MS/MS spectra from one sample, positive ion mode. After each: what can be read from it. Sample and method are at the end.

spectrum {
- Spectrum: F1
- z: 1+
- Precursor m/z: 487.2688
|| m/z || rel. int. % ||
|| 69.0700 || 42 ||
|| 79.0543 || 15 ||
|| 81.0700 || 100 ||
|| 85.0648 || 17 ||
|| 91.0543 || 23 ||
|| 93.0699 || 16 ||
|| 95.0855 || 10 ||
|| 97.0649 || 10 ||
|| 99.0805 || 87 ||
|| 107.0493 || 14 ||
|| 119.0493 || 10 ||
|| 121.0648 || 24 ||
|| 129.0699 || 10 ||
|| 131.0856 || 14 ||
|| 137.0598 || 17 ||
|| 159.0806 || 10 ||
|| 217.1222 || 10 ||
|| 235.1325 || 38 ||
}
Ion formula probably C28H39O7+. Retention 2.8 min.
Assigned peaks: 235.1325 = C14H19O3+; 217.1222 = C14H17O2+; 159.0806 = C11H11O+; 137.0598 = C8H9O2+; 131.0856 = C10H11+; 129.0699 = C10H9+; 121.0648 = C8H9O+; 119.0493 = C8H7O+; 107.0493 = C7H7O+; 99.0805 = C6H11O+; 97.0649 = C6H9O+; 95.0855 = C7H11+; 93.0699 = C7H9+; 91.0543 = C7H7+; 85.0648 = C5H9O+; 81.0700 = C6H9+; 79.0543 = C6H7+; 69.0700 = C5H9+

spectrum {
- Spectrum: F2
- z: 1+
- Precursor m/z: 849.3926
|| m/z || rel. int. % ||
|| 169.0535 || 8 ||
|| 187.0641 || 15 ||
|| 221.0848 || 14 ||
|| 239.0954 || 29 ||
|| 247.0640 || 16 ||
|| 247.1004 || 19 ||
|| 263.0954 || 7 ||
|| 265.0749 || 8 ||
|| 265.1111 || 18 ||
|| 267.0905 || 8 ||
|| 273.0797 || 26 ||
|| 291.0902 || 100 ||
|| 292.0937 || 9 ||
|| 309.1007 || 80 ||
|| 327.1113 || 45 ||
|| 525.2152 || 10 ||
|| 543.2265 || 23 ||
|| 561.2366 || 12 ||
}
Not annotated. Retention 2.8 min.

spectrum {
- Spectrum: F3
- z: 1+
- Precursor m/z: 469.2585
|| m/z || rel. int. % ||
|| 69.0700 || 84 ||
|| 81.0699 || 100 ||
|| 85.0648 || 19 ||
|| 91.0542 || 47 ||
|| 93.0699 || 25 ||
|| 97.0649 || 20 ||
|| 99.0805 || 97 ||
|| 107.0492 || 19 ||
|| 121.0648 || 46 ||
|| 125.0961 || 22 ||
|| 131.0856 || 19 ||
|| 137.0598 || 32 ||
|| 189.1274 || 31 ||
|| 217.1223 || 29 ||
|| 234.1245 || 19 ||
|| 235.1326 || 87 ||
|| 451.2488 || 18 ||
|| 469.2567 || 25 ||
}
The ion is C28H37O6+. Retention 2.9 min.
Assigned peaks: 469.2567 = precursor; 451.2488 = C28H35O5+; 235.1326 = C14H19O3+; 234.1245 = C14H18O3+•; 217.1223 = C14H17O2+; 189.1274 = C13H17O+; 137.0598 = C8H9O2+; 131.0856 = C10H11+; 125.0961 = C8H13O+; 121.0648 = C8H9O+; 107.0492 = C7H7O+; 99.0805 = C6H11O+; 97.0649 = C6H9O+; 93.0699 = C7H9+; 91.0542 = C7H7+; 85.0648 = C5H9O+; 81.0699 = C6H9+; 69.0700 = C5H9+

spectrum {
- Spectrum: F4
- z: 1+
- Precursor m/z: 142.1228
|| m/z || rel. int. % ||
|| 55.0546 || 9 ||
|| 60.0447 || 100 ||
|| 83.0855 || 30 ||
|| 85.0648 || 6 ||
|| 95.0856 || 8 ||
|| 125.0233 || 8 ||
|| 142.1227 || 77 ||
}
Ion C8H16NO+, likely [M+H]+ of C8H15NO; structure open. Retention 2.9 min.
Assigned peaks: 142.1227 = precursor; 95.0856 = C7H11+; 85.0648 = C5H9O+; 83.0855 = C6H11+; 60.0447 = C2H6NO+; 55.0546 = C4H7+
Ranked candidates for C8H15NO [M+H]+: N-Cyclohexylacetamide, CC(=O)NC1CCCCC1 (0.47); something else (0.53)

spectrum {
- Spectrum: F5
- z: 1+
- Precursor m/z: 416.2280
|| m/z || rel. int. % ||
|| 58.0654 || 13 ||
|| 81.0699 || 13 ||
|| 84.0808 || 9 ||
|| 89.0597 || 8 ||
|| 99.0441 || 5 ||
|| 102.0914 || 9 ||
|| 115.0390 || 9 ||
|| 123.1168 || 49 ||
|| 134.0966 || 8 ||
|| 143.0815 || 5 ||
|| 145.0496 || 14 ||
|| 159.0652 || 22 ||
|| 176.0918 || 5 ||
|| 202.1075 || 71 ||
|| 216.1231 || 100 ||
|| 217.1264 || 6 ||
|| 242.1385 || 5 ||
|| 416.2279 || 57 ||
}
Ion C20H34NO8+, likely [M+H]+ of C20H33NO8; structure open. Retention 2.9 min.
Assigned peaks: 416.2279 = precursor; 242.1385 = C12H20NO4+; 216.1231 = C10H18NO4+; 202.1075 = C9H16NO4+; 176.0918 = C7H14NO4+; 159.0652 = C7H11O4+; 145.0496 = C6H9O4+; 134.0966 = C9H12N+; 123.1168 = C9H15+; 115.0390 = C5H7O3+; 102.0914 = C5H12NO+; 99.0441 = C5H7O2+; 89.0597 = C4H9O2+; 84.0808 = C5H10N+; 81.0699 = C6H9+; 58.0654 = C3H8N+

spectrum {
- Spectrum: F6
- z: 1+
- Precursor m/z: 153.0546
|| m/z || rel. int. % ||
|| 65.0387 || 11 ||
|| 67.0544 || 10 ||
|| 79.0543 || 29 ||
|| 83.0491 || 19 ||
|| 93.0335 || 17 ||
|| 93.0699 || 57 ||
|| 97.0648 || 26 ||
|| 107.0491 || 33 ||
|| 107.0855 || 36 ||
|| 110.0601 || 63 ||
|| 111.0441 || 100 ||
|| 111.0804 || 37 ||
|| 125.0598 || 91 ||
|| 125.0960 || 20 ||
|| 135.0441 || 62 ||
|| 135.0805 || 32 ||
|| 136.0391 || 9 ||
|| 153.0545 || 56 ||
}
The ion is C8H9O3+. Retention 2.9 min.
Assigned peaks: 153.0545 = precursor; 135.0441 = C8H7O2+; 125.0598 = C7H9O2+; 111.0441 = C6H7O2+; 107.0491 = C7H7O+; 97.0648 = C6H9O+; 93.0335 = C6H5O+; 83.0491 = C5H7O+; 79.0543 = C6H7+; 67.0544 = C5H7+; 65.0387 = C5H5+

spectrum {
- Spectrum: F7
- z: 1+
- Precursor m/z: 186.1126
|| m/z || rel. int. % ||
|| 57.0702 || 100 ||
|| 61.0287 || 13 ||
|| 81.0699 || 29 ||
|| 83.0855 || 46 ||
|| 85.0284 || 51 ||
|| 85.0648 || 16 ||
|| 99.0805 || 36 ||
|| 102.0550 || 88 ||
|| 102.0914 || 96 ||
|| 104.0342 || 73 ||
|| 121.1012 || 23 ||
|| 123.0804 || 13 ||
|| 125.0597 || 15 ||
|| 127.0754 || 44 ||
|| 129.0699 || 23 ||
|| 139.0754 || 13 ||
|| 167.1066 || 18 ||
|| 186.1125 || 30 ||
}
The ion is C9H16NO3+. Retention 2.9 min.
Assigned peaks: 186.1125 = precursor; 139.0754 = C8H11O2+; 127.0754 = C7H11O2+; 125.0597 = C7H9O2+; 123.0804 = C8H11O+; 104.0342 = C3H6NO3+; 102.0914 = C5H12NO+; 102.0550 = C4H8NO2+; 99.0805 = C6H11O+; 85.0648 = C5H9O+; 85.0284 = C4H5O2+; 83.0855 = C6H11+; 81.0699 = C6H9+; 61.0287 = C2H5O2+; 57.0702 = C4H9+

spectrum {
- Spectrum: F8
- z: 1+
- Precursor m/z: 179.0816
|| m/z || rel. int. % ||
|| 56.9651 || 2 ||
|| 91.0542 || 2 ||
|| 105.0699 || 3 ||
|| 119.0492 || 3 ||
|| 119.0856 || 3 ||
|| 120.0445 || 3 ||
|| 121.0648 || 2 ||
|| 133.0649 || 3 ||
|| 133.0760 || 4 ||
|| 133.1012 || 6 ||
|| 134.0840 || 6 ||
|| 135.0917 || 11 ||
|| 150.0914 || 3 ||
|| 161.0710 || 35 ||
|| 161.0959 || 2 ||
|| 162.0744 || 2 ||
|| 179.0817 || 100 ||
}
The ion is C9H11N2O2+. Retention 2.9 min.
Assigned peaks: 179.0817 = precursor; 161.0710 = C9H9N2O+; 135.0917 = C8H11N2+; 134.0840 = C8H10N2+•; 133.0760 = C8H9N2+; 121.0648 = C8H9O+; 120.0445 = C7H6NO+; 119.0492 = C8H7O+; 105.0699 = C8H9+; 91.0542 = C7H7+

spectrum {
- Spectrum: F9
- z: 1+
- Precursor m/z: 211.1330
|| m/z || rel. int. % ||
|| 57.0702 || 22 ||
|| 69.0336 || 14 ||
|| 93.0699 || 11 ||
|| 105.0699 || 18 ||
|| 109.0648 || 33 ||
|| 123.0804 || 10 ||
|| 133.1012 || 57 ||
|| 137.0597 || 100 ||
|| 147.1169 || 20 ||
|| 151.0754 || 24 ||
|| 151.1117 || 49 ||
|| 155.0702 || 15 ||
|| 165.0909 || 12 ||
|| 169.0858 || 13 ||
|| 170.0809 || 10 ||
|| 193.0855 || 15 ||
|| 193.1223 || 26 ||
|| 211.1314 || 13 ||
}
Tentative: Jasmonic acid (C12H18O3, [M+H]+), CCC=CCC1C(=O)CCC1CC(=O)O, or a close isomer. (Fatty Acyls). Retention 2.9 min.
Assigned peaks: 211.1314 = precursor; 193.1223 = C12H17O2+; 169.0858 = C9H13O3+; 155.0702 = C8H11O3+; 151.1117 = C10H15O+; 151.0754 = C9H11O2+; 137.0597 = C8H9O2+; 123.0804 = C8H11O+; 109.0648 = C7H9O+; 105.0699 = C8H9+; 93.0699 = C7H9+; 57.0702 = C4H9+

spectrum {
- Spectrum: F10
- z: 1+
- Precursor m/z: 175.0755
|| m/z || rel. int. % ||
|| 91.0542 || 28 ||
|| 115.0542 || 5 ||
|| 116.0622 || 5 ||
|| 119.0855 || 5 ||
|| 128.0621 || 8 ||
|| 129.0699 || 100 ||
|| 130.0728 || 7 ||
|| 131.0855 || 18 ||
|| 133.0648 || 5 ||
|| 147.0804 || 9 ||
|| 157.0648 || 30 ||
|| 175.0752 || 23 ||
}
The ion is C11H11O2+. Retention 2.9 min.
Assigned peaks: 175.0752 = precursor; 157.0648 = C11H9O+; 147.0804 = C10H11O+; 133.0648 = C9H9O+; 131.0855 = C10H11+; 129.0699 = C10H9+; 119.0855 = C9H11+; 115.0542 = C9H7+; 91.0542 = C7H7+

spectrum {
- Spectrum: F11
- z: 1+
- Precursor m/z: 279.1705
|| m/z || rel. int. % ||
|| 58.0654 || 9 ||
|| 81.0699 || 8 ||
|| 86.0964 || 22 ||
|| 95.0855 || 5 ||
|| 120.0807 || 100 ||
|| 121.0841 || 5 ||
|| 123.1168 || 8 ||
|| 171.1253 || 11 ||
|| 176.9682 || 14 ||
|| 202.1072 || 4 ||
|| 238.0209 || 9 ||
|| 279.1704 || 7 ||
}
Ion C15H23N2O3+, likely [M+H]+ of C15H22N2O3; structure open. Likely class: Carboxylic acids and derivatives. Retention 2.9 min.
Assigned peaks: 279.1704 = precursor; 123.1168 = C9H15+; 120.0807 = C8H10N+; 95.0855 = C7H11+; 86.0964 = C5H12N+; 81.0699 = C6H9+; 58.0654 = C3H8N+

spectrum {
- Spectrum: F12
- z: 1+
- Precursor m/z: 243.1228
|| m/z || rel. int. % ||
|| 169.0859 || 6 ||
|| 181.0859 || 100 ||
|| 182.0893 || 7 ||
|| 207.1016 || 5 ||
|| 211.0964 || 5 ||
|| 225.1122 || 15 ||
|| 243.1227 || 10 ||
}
Ion formula probably C12H19O5+. Retention 3.0 min.
Assigned peaks: 243.1227 = precursor; 225.1122 = C12H17O4+; 211.0964 = C11H15O4+; 207.1016 = C12H15O3+; 181.0859 = C10H13O3+; 169.0859 = C9H13O3+

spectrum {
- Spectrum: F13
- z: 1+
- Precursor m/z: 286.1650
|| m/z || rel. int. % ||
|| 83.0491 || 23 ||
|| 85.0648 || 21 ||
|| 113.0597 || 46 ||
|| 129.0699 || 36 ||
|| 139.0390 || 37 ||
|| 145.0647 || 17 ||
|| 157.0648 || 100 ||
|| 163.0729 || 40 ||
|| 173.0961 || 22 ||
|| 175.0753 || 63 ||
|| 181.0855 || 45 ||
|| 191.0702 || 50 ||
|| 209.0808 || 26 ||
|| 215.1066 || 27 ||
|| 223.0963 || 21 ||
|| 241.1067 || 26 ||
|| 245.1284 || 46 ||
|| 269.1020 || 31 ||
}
Ion C14H24NO5+, likely [M+NH4]+ of C14H20O5; structure open. Retention 3.0 min.
Assigned peaks: 241.1067 = C12H17O5+; 223.0963 = C12H15O4+; 215.1066 = C14H15O2+; 209.0808 = C11H13O4+; 191.0702 = C11H11O3+; 181.0855 = C10H13O3+; 175.0753 = C11H11O2+; 173.0961 = C12H13O+; 157.0648 = C11H9O+; 145.0647 = C10H9O+; 139.0390 = C7H7O3+; 129.0699 = C10H9+; 113.0597 = C6H9O2+; 85.0648 = C5H9O+; 83.0491 = C5H7O+

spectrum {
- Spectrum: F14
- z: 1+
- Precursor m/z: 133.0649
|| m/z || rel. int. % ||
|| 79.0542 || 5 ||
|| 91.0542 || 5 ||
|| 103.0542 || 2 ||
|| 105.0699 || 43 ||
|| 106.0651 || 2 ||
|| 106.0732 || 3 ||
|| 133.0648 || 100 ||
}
The ion is C9H9O+. Possibly formed in the source. Retention 3.0 min.
Assigned peaks: 133.0648 = precursor; 105.0699 = C8H9+; 103.0542 = C8H7+; 91.0542 = C7H7+; 79.0542 = C6H7+

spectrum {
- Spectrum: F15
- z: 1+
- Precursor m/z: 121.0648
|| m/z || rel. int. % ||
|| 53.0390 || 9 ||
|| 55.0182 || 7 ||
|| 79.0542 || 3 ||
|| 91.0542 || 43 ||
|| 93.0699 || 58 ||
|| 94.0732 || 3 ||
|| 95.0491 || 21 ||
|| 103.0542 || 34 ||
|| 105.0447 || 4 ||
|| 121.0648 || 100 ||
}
The ion is C8H9O+. Likely class: Benzene and substituted derivatives. Retention 3.0 min.
Assigned peaks: 121.0648 = precursor; 103.0542 = C8H7+; 95.0491 = C6H7O+; 93.0699 = C7H9+; 91.0542 = C7H7+; 79.0542 = C6H7+; 55.0182 = C3H3O+; 53.0390 = C4H5+

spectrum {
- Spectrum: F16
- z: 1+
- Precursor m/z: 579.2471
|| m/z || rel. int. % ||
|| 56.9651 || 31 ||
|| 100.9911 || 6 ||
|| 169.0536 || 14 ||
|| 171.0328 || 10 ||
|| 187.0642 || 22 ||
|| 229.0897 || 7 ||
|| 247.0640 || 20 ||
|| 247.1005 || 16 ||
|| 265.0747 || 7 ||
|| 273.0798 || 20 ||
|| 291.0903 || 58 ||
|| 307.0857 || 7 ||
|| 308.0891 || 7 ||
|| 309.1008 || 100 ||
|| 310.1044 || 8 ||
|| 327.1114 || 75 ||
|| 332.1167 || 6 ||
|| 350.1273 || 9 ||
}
Unknown. Retention 3.0 min.

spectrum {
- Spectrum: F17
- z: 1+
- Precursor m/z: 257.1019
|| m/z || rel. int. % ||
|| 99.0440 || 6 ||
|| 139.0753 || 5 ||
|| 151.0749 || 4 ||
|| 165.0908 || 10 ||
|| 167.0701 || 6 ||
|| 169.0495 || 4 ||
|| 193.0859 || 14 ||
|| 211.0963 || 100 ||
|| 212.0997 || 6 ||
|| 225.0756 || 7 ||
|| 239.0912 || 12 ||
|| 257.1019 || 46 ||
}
Ion C12H17O6+, likely [M+H]+ of C12H16O6; structure open. Retention 3.0 min.
Assigned peaks: 257.1019 = precursor; 239.0912 = C12H15O5+; 225.0756 = C11H13O5+; 211.0963 = C11H15O4+; 193.0859 = C11H13O3+; 169.0495 = C8H9O4+; 167.0701 = C9H11O3+; 165.0908 = C10H13O2+; 151.0749 = C9H11O2+; 139.0753 = C8H11O2+; 99.0440 = C5H7O2+

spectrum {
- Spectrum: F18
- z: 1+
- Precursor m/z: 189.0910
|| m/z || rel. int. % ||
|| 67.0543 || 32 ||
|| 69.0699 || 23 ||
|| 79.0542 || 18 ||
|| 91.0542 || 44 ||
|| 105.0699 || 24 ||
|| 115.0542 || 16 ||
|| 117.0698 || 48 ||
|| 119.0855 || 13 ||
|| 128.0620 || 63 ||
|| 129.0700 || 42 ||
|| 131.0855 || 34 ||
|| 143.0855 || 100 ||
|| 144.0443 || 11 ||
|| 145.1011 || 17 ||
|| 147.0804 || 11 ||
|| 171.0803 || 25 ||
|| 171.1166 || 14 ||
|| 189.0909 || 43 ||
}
The ion is C12H13O2+. Retention 3.0 min.
Assigned peaks: 189.0909 = precursor; 171.0803 = C12H11O+; 147.0804 = C10H11O+; 145.1011 = C11H13+; 143.0855 = C11H11+; 131.0855 = C10H11+; 129.0700 = C10H9+; 128.0620 = C10H8+•; 119.0855 = C9H11+; 117.0698 = C9H9+; 115.0542 = C9H7+; 105.0699 = C8H9+; 91.0542 = C7H7+; 79.0542 = C6H7+; 69.0699 = C5H9+; 67.0543 = C5H7+

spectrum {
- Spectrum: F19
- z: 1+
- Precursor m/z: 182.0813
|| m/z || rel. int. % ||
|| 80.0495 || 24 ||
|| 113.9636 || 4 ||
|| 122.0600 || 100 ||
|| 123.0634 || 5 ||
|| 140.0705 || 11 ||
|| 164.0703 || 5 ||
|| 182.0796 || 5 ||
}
Ion C9H12NO3+, likely [M+H]+ of C9H11NO3; structure open. Retention 3.1 min.
Assigned peaks: 182.0796 = precursor; 164.0703 = C9H10NO2+; 140.0705 = C7H10NO2+; 122.0600 = C7H8NO+; 80.0495 = C5H6N+

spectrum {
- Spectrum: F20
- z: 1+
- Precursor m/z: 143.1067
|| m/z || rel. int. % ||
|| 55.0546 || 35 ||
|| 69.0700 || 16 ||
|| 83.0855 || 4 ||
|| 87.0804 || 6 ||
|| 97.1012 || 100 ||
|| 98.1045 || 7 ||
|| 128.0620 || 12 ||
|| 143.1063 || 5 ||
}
Ion C8H15O2+, likely [M+H]+ of C8H14O2; structure open. Retention 3.1 min.
Assigned peaks: 143.1063 = precursor; 97.1012 = C7H13+; 87.0804 = C5H11O+; 83.0855 = C6H11+; 69.0700 = C5H9+; 55.0546 = C4H7+
Ranked candidates for C8H14O2 [M+H]+: CCCC1CCCC(=O)O1 (0.12); gamma-Octanolactone, CCCCC1CCC(=O)O1 (0.12); 6,6-dimethyloxepan-2-one, CC1(C)CCCC(=O)OC1 (0.03); something else (0.73)

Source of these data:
Sample origin: Alternaria
Acquired on: Q Exactive
Study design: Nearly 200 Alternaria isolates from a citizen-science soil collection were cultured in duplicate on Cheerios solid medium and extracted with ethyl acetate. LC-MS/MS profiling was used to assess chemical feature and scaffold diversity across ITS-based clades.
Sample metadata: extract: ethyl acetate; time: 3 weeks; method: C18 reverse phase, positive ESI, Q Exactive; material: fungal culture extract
Dataset: Chemical and Genetic Fungal Diversity
